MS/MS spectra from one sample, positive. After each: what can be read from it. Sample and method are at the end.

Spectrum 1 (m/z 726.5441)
* 57.0703: 5 C4H9+
* 97.0641: 3
* 135.1168: 5 C10H15+
* 210.9593: 4
* 264.2677: 5 C18H34N+
* 337.2739: 100 C21H37O3+
* 339.2893: 22 C21H39O3+
* 388.2608: 4
* 390.2762: 28 C20H41NO4P+
* 569.5319: 5 C39H69O2+
Annotation: Likely formula C41H76NO7P ([M+H]+, ion C41H77NO7P+). Likely class: Glycerophospholipids. Confidence 0.94.

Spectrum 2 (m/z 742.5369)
* 81.0698: 4 C6H9+
* 95.0859: 8 C7H11+
* 121.1012: 4
* 184.0734: 32 C5H15NO4P+
* 239.2356: 3
* 313.2739: 51 C19H37O3+
* 600.6052: 3
* 601.4260: 3
* 601.5197: 100 C39H69O4+
Annotation: Composition C41H77NO8P+; not identified further. Likely class: Glycerophospholipids. Confidence 1.00.

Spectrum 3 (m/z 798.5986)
* 86.0966: 5 C5H12N+
* 162.9558: 8
* 184.0735: 100 C5H15NO4P+
* 739.4653: 4
Annotation: Composition C45H85NO8P+; not identified further. Likely class: Glycerophospholipids. Confidence 1.00.

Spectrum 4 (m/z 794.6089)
* 81.0700: 4 C6H9+
* 91.0542: 3
* 95.0856: 8 C7H11+
* 109.1014: 4 C8H13+
* 131.0856: 3
* 184.0733: 87 C5H15NO4P+
* 605.5501: 7 C39H73O4+
* 651.5356: 4
* 652.5342: 9
* 653.5426: 100
Annotation: ether phosphatidylcholine; PC O-38:5; C46H84NO7P; [M+H]+.

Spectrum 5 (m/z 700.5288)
* 81.0699: 5
* 83.0856: 4
* 95.0857: 4 C7H11+
* 109.1014: 4 C8H13+
* 135.1172: 4 C10H15+
* 141.0484: 3
* 311.2583: 24 C19H35O3+
* 337.2343: 5
* 337.2736: 100 C21H37O3+
* 348.8318: 3
* 364.2607: 27 C18H39NO4P+
Annotation: [M+H]+ of C39H74NO7P. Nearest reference: PE O-34:3; the fit is partial.

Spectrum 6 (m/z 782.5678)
* 86.0965: 28 C5H12N+
* 146.9819: 100 C2H5NaO4P+
* 184.0733: 5
* 577.5206: 30 C37H69O4+
* 599.5020: 88
* 723.4952: 46 C39H73NaO8P+ (loss of C3H9N)
* 782.5660: 41 precursor
Annotation: Composition C42H82NNaO8P+; not identified further. Likely class: Glycerophospholipids. Confidence 0.97.

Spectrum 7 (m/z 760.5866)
* 184.0734: 100 C5H15NO4P+
Annotation: Likely formula C42H82NO8P ([M+H]+, ion C42H83NO8P+). Likely class: Glycerophospholipids. Confidence 0.95.

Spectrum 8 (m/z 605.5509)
* 57.0704: 7 C4H9+
* 69.0705: 7 C5H9+
* 71.0858: 7 C5H11+
* 81.0701: 13 C6H9+
* 83.0856: 6 C6H11+
* 85.1011: 6 C6H13+
* 95.0856: 12 C7H11+
* 97.1014: 6 C7H13+
* 110.1493: 6
* 128.9438: 5
* 135.1177: 6 C10H15+
* 265.2517: 9 C18H33O+
* 446.7592: 6
* 504.8728: 6
* 605.5509: 100 precursor
Annotation: Composition C39H73O4+; not identified further. Likely class: Glycerolipids. Confidence 0.98.

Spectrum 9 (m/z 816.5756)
* 58.0892: 3
* 62.9260: 4
* 81.0700: 4 C6H9+
* 95.0858: 5 C7H11+
* 98.9904: 4
* 109.1007: 7 C8H13+
* 148.0372: 4
* 169.2117: 4
* 186.1208: 4
* 220.9059: 4
* 245.2217: 5
* 631.5651: 100 C41H75O4+
* 680.5338: 5
Annotation: phosphatidylserine; PS 38:2; C44H82NO10P; [M+H]+.

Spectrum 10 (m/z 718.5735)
* 83.0855: 3
* 95.0855: 3
* 184.0733: 100 C5H15NO4P+
* 557.8107: 3
* 577.5203: 77 C37H69O4+
Annotation: Level 3: PC O-32:1 | C40H80NO7P | [M+H]+.

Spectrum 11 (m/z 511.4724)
* 57.0703: 62 C4H9+
* 71.0858: 100 C5H11+
* 72.9760: 5
* 85.1012: 61 C6H13+
* 99.1168: 9 C7H15+
* 101.0597: 13 C5H9O2+
* 111.0440: 34 C6H7O2+
* 113.1326: 10 C8H17+
* 129.0542: 54 C6H9O3+
* 144.9587: 7
* 195.2126: 8
* 242.9706: 7
Annotation: Composition C32H63O4+; not identified further. Confidence 0.98.

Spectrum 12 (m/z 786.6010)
* 184.0734: 100 C5H15NO4P+
Annotation: Composition C44H85NO8P+; not identified further. Likely class: Glycerophospholipids. Confidence 1.00.

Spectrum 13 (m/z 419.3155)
* 57.0702: 44 C4H9+
* 71.0857: 100 C5H11+
* 85.1013: 58 C6H13+
* 107.0497: 5 C7H7O+
* 124.9392: 6
* 127.1479: 5 C9H19+
* 149.0234: 94 C8H5O3+
* 194.7821: 4
Annotation: Precursor ion composition C26H43O4+; no structure assigned.

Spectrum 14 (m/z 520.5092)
* 177.0548: 18
* 242.9023: 3
* 264.2682: 100 C18H34N+
* 282.2789: 14 C18H36NO+
* 502.4948: 3
* 520.5073: 3 precursor
Annotation: Lipid: Cer 18:1;O2/16:0 (C34H67NO3, [M+H-H2O]+).

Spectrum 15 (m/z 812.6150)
* 184.0735: 100 C5H15NO4P+
Annotation: Likely formula C46H86NO8P ([M+H]+, ion C46H87NO8P+). Likely class: Glycerophospholipids. Confidence 0.99.

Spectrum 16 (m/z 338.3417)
* 57.0702: 16 C4H9+
* 69.0700: 17 C5H9+
* 71.0856: 13 C5H11+
* 81.0699: 14 C6H9+
* 83.0857: 24 C6H11+
* 95.0858: 15 C7H11+
* 97.0648: 9 C6H9O+
* 97.1012: 27 C7H13+
* 100.0757: 9 C5H10NO+
* 109.1013: 16 C8H13+
* 111.0806: 8 C7H11O+
* 111.1170: 15 C8H15+
* 114.0913: 10 C6H12NO+
* 121.1013: 13 C9H13+
* 123.1167: 9 C9H15+
* 125.1325: 10 C9H17+
* 135.1171: 17 C10H15+
* 149.1327: 13 C11H17+
* 163.1484: 10 C12H19+
* 303.3049: 30 C22H39+ (loss of H2O + NH3)
* 321.3153: 37 C22H41O+ (loss of NH3)
* 338.3418: 100 precursor
Annotation: C22H43NO, seen as [M+H]+: FA 22:1 amide.

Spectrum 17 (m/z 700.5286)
* 73.9088: 11
* 90.8970: 12
* 311.2568: 13
* 337.2738: 100 C21H37O3+
* 364.2625: 23
* 514.2772: 11
Annotation: Composition C39H75NO7P+; not identified further. Confidence 1.00.

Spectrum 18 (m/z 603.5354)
* 59.0495: 5 C3H7O+
* 69.0700: 13 C5H9+
* 81.0699: 10 C6H9+
* 83.0857: 14 C6H11+
* 95.0858: 29 C7H11+
* 109.1014: 24 C8H13+
* 121.1013: 7 C9H13+
* 123.1165: 7 C9H15+
* 135.1165: 12 C10H15+
* 210.0264: 7
* 265.2532: 11 C18H33O+
* 372.6889: 7
* 413.8445: 6
* 430.3607: 6
* 440.5194: 6
* 603.5349: 100 precursor
Annotation: Ion formula probably C39H71O4+.

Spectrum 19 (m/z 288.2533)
* 70.0653: 3
* 88.0757: 46 C4H10NO+
* 106.0864: 100 C4H12NO2+
* 227.2005: 17 C14H27O2+ (loss of C2H7NO)
* 288.2529: 32 precursor
Annotation: Lauryl diethanolamide, CCCCCCCCCCCC(=O)N(CCO)CCO or a close isomer (C16H33NO3, [M+H]+). Confidence 0.99.
Candidates for C16H33NO3 [M+H]+, with the chance of each: Lauryl diethanolamide, CCCCCCCCCCCC(=O)N(CCO)CCO: 16% | not listed: 84%

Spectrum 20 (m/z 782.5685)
* 86.0967: 29 C5H12N+
* 146.9820: 56 C2H5NaO4P+
* 184.0734: 100
* 315.9402: 10
* 577.5172: 17
* 599.4971: 55
* 723.4880: 37
* 782.5690: 31 precursor
Annotation: Composition C42H82NNaO8P+; not identified further. Confidence 0.97.

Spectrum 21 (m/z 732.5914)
* 184.0735: 100 C5H15NO4P+
* 577.5216: 5
Annotation: Likely formula C41H82NO7P ([M+H]+, ion C41H83NO7P+). Likely class: Glycerophospholipids. Confidence 0.99.

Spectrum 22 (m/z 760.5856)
* 184.0734: 100 C5H15NO4P+
Annotation: Likely formula C42H82NO8P ([M+H]+, ion C42H83NO8P+). Likely class: Glycerophospholipids. Confidence 0.95.

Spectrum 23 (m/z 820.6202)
* 184.0735: 100 C5H15NO4P+
* 205.2320: 3
* 269.2121: 3
* 423.2120: 3
* 429.6799: 4
Annotation: [M+H]+ of PC O-40:6, C48H86NO7P (rule-based lipid annotation).

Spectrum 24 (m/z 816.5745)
* 81.0699: 3
* 95.0860: 3
* 123.1163: 3
* 184.0730: 18
* 185.0773: 10
* 544.0664: 3
* 631.5667: 100 C41H75O4+
Annotation: PS 38:2, C44H82NO10P, [M+H]+; phosphatidylserine by its class-specific fragments.

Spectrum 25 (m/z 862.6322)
* 164.7942: 6
* 184.0736: 100 C5H15NO4P+
* 336.9243: 7
* 554.3259: 8 C29H49NO7P+
* 600.2220: 7
Annotation: Fragments are those of a phosphatidylcholine. Mass fits PC 42:6, C50H88NO8P, as [M+H]+.

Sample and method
Species: Homo sapiens
Acquired on: Thermo Q Exactive Orbitrap
Material: prostate cancer cells
Extract: butanol-methanol 1:1
Genotype: wild type control
Strain: 22Rv1
This injection: chromatography: Reversed phase; Acquity CSH C18 (100 x 2.1mm, 1.7um); condition: 22rv1_CTL
Title: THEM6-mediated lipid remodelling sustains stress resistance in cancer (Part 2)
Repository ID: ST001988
